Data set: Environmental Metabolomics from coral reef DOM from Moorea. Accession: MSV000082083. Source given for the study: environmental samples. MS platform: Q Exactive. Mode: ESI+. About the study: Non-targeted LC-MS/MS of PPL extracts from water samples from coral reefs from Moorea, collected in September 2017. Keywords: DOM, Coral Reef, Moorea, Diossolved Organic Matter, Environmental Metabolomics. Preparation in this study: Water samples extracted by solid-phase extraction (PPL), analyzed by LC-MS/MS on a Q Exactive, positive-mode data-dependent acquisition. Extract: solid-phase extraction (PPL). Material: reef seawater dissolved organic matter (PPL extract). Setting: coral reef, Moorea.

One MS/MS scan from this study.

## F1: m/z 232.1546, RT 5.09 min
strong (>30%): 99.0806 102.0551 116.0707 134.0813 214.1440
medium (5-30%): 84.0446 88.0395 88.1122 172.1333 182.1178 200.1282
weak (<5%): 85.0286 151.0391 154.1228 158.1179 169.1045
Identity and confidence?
The ion is C11H22NO4+. Class: Carboxylic acids and derivatives.
Fragment ions: 214.1440: C11H20NO3+ (H2O lost) | 200.1282: C10H18NO3+ (CH4O lost) | 182.1178: C10H16NO2+ (CH6O2 lost) | 172.1333: C9H18NO2+ (C2H4O2 lost) | 154.1228: C9H16NO+ (C2H6O3 lost) | 134.0813: C5H12NO3+ (C6H10O lost) | 116.0707: C5H10NO2+ | 102.0551: C4H8NO2+ | 99.0806: C6H11O+ | 88.1122: C5H14N+ | 88.0395: C3H6NO2+ | 84.0446: C4H6NO+
